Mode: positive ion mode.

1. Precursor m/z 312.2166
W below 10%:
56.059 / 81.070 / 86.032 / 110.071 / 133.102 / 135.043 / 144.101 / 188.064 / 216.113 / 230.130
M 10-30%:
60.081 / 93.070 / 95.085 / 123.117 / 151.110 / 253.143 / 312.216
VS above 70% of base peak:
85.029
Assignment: Lipid: CAR 10:2 (C17H29NO4, [M+H]+). Retention time: 23.2 min.
Peak assignments: 60.081: C3H10N+; 85.029: C4H5O2+; 93.070: C7H9+; 95.085: C7H11+; 123.117: C9H15+; 133.102: C10H13+; 144.101: C7H14NO2+; 253.143: C14H21O4+; 312.216: precursor

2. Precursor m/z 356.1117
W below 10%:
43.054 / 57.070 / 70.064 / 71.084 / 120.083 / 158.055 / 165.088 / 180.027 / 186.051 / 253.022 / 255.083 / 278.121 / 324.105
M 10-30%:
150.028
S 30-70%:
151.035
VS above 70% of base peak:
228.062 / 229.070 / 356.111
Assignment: No annotation. Retention time: 23.8 min.

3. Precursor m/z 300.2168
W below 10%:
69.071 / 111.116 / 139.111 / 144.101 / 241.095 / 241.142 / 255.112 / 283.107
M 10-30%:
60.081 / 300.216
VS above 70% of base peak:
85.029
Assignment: CAR 9:1, C16H29NO4, [M+H]+; acylcarnitine by its class-specific fragments. Double-bond position and branching are not determined. Retention time: 24.3 min.
Peak assignments: 60.081: C3H10N+; 85.029: C4H5O2+; 241.142: C13H21O4+; 300.216: precursor

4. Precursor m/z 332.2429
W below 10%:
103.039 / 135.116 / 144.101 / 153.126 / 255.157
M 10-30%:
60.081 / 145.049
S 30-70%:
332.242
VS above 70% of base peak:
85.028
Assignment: CAR 10:0;O, C17H33NO5, [M+H]+; acylcarnitine by its class-specific fragments. Retention time: 25.7 min.
Peak assignments: 60.081: C3H10N+; 85.028: C4H5O2+; 103.039: C4H7O3+; 145.049: C6H9O4+; 153.126: C10H17O+; 332.242: precursor

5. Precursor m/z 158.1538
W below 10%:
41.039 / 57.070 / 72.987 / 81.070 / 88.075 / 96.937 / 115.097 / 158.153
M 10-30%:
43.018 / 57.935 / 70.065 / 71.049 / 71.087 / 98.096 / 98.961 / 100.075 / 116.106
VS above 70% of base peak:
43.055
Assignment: Ion C9H20NO+, likely [M+H]+ of C9H19NO; structure open. Confidence 0.92. Retention time: 26.2 min.
Peak assignments: 41.039: C3H5+; 43.018: C2H3O+; 43.055: C3H7+; 57.070: C4H9+; 70.065: C4H8N+; 71.049: C4H7O+; 81.070: C6H9+; 88.075: C4H10NO+; 98.096: C6H12N+; 100.075: C5H10NO+; 116.106: C6H14NO+; 158.153: precursor

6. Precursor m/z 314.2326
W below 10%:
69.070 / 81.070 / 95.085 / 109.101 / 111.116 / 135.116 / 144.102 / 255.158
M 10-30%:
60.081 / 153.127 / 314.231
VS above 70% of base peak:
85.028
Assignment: Fragments are those of a acylcarnitine. Mass fits CAR 10:1, C17H31NO4, as [M+H]+. The chain is known only by its carbons and double bonds. Retention time: 26.9 min.
Peak assignments: 60.081: C3H10N+; 69.070: C5H9+; 81.070: C6H9+; 85.028: C4H5O2+; 111.116: C8H15+; 135.116: C10H15+; 153.127: C10H17O+; 255.158: C14H23O4+; 314.231: precursor

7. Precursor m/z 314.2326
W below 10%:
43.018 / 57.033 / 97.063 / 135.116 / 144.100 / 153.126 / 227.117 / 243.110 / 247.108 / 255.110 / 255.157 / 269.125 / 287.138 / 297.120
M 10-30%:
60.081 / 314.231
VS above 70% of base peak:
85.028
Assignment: acylcarnitine; CAR 10:1; C17H31NO4; [M+H]+. Retention time: 28.0 min.
Peak assignments: 60.081: C3H10N+; 85.028: C4H5O2+; 135.116: C10H15+; 314.231: precursor

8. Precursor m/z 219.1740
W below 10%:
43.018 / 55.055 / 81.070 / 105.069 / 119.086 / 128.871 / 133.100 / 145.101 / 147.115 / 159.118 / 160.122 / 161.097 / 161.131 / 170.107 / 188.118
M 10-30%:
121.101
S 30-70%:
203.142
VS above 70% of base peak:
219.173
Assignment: The ion is C15H23O+. Confidence 0.99. Retention time: 30.5 min.
Peak assignments: 43.018: C2H3O+; 55.055: C4H7+; 81.070: C6H9+; 105.069: C8H9+; 119.086: C9H11+; 121.101: C9H13+; 133.100: C10H13+; 145.101: C11H13+; 161.097: C11H13O+; 161.131: C12H17+; 203.142: C14H19O+; 219.173: precursor

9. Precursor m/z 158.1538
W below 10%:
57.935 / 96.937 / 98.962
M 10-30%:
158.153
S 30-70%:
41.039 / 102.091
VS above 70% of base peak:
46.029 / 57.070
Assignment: Ion C9H20NO+, likely [M+H]+ of C9H19NO; structure open. Class: Carboxylic acids and derivatives. Confidence 0.99. Retention time: 30.9 min.
Peak assignments: 41.039: C3H5+; 46.029: CH4NO+; 57.070: C4H9+; 102.091: C5H12NO+; 158.153: precursor

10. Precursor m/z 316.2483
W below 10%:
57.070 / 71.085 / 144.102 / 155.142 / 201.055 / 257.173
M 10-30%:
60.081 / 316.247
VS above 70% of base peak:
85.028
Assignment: Lipid CAR 10:0 (C17H33NO4, [M+H]+), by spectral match. (acylcarnitine). Retention time: 31.5 min.
Peak assignments: 57.070: C4H9+; 60.081: C3H10N+; 71.085: C5H11+; 85.028: C4H5O2+; 144.102: C7H14NO2+; 155.142: C10H19O+; 316.247: precursor

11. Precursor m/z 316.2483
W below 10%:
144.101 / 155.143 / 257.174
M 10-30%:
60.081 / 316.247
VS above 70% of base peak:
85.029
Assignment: C17H33NO4, seen as [M+H]+: CAR 10:0. Retention time: 32.3 min.
Peak assignments: 60.081: C3H10N+; 85.029: C4H5O2+; 144.101: C7H14NO2+; 155.143: C10H19O+; 257.174: C14H25O4+; 316.247: precursor

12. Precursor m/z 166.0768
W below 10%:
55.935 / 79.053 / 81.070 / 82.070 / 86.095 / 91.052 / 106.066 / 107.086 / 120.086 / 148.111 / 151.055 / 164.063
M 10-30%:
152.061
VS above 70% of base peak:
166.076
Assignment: Unassigned. Retention time: 32.7 min.

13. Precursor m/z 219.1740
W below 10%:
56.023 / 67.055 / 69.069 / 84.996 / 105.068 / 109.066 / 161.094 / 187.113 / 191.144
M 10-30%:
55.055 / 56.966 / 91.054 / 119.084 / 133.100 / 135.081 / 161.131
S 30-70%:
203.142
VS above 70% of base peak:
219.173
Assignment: The ion is C15H23O+. Confidence 0.99. Retention time: 32.8 min.
Peak assignments: 55.055: C4H7+; 67.055: C5H7+; 69.069: C5H9+; 91.054: C7H7+; 133.100: C10H13+; 135.081: C9H11O+; 203.142: C14H19O+; 219.173: precursor

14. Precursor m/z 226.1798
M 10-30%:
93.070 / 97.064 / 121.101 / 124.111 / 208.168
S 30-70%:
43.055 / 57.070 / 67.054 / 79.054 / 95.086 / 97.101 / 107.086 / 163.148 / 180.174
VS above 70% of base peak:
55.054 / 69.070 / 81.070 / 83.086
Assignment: The ion is C13H24NO2+. Confidence 1.00. Retention time: 33.1 min.
Peak assignments: 43.055: C3H7+; 55.054: C4H7+; 57.070: C4H9+; 67.054: C5H7+; 69.070: C5H9+; 79.054: C6H7+; 81.070: C6H9+; 83.086: C6H11+; 93.070: C7H9+; 95.086: C7H11+; 97.064: C6H9O+; 97.101: C7H13+; 107.086: C8H11+; 121.101: C9H13+; 124.111: C8H14N+; 163.148: C12H19+; 180.174: C12H22N+; 208.168: C13H22NO+

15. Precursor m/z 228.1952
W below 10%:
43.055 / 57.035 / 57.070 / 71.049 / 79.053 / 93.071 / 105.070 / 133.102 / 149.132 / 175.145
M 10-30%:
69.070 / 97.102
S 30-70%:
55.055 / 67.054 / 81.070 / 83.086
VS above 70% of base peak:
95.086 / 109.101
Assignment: The ion is C13H26NO2+. Confidence 1.00. Retention time: 33.8 min.
Peak assignments: 43.055: C3H7+; 55.055: C4H7+; 57.070: C4H9+; 67.054: C5H7+; 69.070: C5H9+; 71.049: C4H7O+; 79.053: C6H7+; 81.070: C6H9+; 83.086: C6H11+; 95.086: C7H11+; 97.102: C7H13+; 105.070: C8H9+; 109.101: C8H13+; 133.102: C10H13+; 149.132: C11H17+

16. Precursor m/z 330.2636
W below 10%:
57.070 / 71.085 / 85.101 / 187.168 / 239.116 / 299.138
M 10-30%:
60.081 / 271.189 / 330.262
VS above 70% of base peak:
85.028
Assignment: acylcarnitine; CAR 11:0; C18H35NO4; [M+H]+. Branching and the place of the chain on the backbone are not determined. Retention time: 34.7 min.
Peak assignments: 60.081: C3H10N+; 71.085: C5H11+; 85.028: C4H5O2+; 85.101: C6H13+; 271.189: C15H27O4+; 330.262: precursor

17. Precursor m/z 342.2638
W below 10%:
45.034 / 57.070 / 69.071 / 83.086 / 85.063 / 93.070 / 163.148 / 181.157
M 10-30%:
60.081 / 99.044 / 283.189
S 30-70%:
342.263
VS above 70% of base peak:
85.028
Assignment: Lipid: CAR 12:1 (C19H35NO4, [M+H]+). Retention time: 35.2 min.
Peak assignments: 45.034: C2H5O+; 60.081: C3H10N+; 83.086: C6H11+; 85.028: C4H5O2+; 99.044: C5H7O2+; 163.148: C12H19+; 181.157: C12H21O+; 283.189: C16H27O4+; 342.263: precursor

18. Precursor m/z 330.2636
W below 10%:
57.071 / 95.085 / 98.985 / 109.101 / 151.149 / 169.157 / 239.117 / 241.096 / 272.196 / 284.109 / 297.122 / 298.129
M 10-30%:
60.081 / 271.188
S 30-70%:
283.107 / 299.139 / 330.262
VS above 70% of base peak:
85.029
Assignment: acylcarnitine; CAR 11:0; C18H35NO4; [M+H]+. Retention time: 35.2 min.
Peak assignments: 60.081: C3H10N+; 85.029: C4H5O2+; 95.085: C7H11+; 151.149: C11H19+; 330.262: precursor

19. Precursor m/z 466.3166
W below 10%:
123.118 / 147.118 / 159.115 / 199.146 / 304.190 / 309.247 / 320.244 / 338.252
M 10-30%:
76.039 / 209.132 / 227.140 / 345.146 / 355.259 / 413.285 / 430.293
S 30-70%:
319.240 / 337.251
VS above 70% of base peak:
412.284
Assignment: Tentative: glycocholic acid (C26H43NO6, [M+H]+), CC(CCC(=O)NCC(=O)O)C1CCC2C3C(O)CC4CC(O)CCC4(C)C3CC(O)C12C, or a close isomer. Retention time: 35.6 min.
Peak assignments: 76.039: C2H6NO2+; 209.132: C16H17+; 319.240: C24H31+; 337.251: C24H33O+; 412.284: C26H38NO3+; 430.293: C26H40NO4+

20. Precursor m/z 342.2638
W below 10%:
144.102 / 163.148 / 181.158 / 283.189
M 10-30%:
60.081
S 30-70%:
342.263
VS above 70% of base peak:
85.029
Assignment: CAR 12:1, C19H35NO4, [M+H]+; acylcarnitine by its class-specific fragments. Double-bond position and branching are not determined. Retention time: 35.7 min.
Peak assignments: 60.081: C3H10N+; 85.029: C4H5O2+; 163.148: C12H19+; 181.158: C12H21O+; 283.189: C16H27O4+; 342.263: precursor

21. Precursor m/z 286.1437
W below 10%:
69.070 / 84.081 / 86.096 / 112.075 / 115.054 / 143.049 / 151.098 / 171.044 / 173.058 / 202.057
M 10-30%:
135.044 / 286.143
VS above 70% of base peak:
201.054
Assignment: Putatively Piperine (C17H19NO3, [M+H]+): O=C(C=CC=Cc1ccc2c(c1)OCO2)N1CCCCC1. Retention time: 37.2 min.
Peak assignments: 69.070: C5H9+; 84.081: C5H10N+ tetrahydropyridinium (piperidine type); 86.096: C5H12N+ from *N1CCCCC1; 112.075: C6H10NO+ from *C(=O)N1CCCCC1; 115.054: C9H7+; 135.044: C8H7O2+; 143.049: C10H7O+; 171.044: C11H7O2+; 201.054: C12H9O3+ from *C(=O)C=CC=Cc1ccc2c(c1)OCO2; 286.143: precursor

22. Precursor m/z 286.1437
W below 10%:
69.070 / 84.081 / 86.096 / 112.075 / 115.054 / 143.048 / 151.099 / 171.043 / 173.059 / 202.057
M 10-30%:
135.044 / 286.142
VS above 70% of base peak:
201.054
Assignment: [M+H]+ of Piperine (C17H19NO3); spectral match. O=C(C=CC=Cc1ccc2c(c1)OCO2)N1CCCCC1. Retention time: 37.8 min.
Peak assignments: 69.070: C5H9+; 84.081: C5H10N+ tetrahydropyridinium (piperidine type); 86.096: C5H12N+ from *N1CCCCC1; 112.075: C6H10NO+ from *C(=O)N1CCCCC1; 115.054: C9H7+; 135.044: C8H7O2+; 143.048: C10H7O+; 171.043: C11H7O2+; 173.059: C11H9O2+ from *C=CC=Cc1ccc2c(c1)OCO2; 201.054: C12H9O3+ from *C(=O)C=CC=Cc1ccc2c(c1)OCO2; 286.142: precursor

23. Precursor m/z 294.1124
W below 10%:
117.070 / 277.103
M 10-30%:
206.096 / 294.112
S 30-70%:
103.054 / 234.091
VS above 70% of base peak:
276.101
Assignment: [M+H]+ of oxaprozin (C18H15NO3); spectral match. O=C(O)CCc1nc(-c2ccccc2)c(-c2ccccc2)o1. (Azoles). Retention time: 37.9 min.
Peak assignments: 103.054: C8H7+; 117.070: C9H9+; 206.096: C15H12N+; 234.091: C16H12NO+ from *Cc1nc(-c2ccccc2)c(-c2ccccc2)o1; 276.101: C18H14NO2+; 294.112: precursor

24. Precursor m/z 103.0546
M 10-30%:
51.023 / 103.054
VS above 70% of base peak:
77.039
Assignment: The ion is C8H7+. Confidence 0.99. Retention time: 38.0 min.
Peak assignments: 51.023: C4H3+; 77.039: C6H5+; 103.054: precursor

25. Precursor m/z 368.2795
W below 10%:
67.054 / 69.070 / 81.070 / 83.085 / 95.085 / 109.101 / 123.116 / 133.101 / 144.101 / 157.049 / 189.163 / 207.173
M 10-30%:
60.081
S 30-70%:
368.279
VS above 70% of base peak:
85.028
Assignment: Fragments are those of a acylcarnitine. Mass fits CAR 14:2, C21H37NO4, as [M+H]+. Double-bond position and branching are not determined. Retention time: 38.4 min.
Peak assignments: 60.081: C3H10N+; 81.070: C6H9+; 85.028: C4H5O2+; 123.116: C9H15+; 189.163: C14H21+; 368.279: precursor

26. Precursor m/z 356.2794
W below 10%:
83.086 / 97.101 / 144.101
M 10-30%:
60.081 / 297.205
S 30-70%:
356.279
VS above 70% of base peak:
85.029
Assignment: Fragments are those of a acylcarnitine. Mass fits CAR 13:1, C20H37NO4, as [M+H]+. Double-bond position and branching are not determined. Retention time: 38.5 min.
Peak assignments: 60.081: C3H10N+; 85.029: C4H5O2+; 297.205: C17H29O4+; 356.279: precursor

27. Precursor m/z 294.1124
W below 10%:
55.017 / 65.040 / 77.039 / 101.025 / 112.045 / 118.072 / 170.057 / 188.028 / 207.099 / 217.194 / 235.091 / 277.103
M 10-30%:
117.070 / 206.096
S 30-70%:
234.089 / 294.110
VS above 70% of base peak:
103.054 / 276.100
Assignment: Level 2: oxaprozin | C18H15NO3 | [M+H]+ | O=C(O)CCc1nc(-c2ccccc2)c(-c2ccccc2)o1 Stereochemistry is not determined. Retention time: 38.5 min.
Peak assignments: 103.054: C8H7+; 117.070: C9H9+; 206.096: C15H12N+; 276.100: C18H14NO2+; 294.110: precursor

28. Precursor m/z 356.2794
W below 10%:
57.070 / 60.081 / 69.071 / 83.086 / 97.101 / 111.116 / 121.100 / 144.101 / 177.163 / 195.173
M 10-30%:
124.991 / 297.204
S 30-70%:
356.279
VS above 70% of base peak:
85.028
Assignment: Lipid: CAR 13:1 (C20H37NO4, [M+H]+). Double-bond position and branching are not determined. Retention time: 39.1 min.
Peak assignments: 60.081: C3H10N+; 85.028: C4H5O2+; 177.163: C13H21+; 297.204: C17H29O4+; 356.279: precursor

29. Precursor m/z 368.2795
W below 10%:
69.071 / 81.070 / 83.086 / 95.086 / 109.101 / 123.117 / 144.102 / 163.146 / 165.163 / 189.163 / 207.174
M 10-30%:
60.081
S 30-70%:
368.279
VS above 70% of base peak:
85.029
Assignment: Fragments are those of a acylcarnitine. Mass fits CAR 14:2, C21H37NO4, as [M+H]+. Retention time: 39.2 min.
Peak assignments: 60.081: C3H10N+; 81.070: C6H9+; 85.029: C4H5O2+; 95.086: C7H11+; 109.101: C8H13+; 144.102: C7H14NO2+; 165.163: C12H21+; 189.163: C14H21+; 368.279: precursor

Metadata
Source: Homo sapiens
Acquired on: 6545 Q-TOF LC/MS
Dataset: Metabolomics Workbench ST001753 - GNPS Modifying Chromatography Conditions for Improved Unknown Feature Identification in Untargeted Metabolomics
Tags: GNPS
Accession: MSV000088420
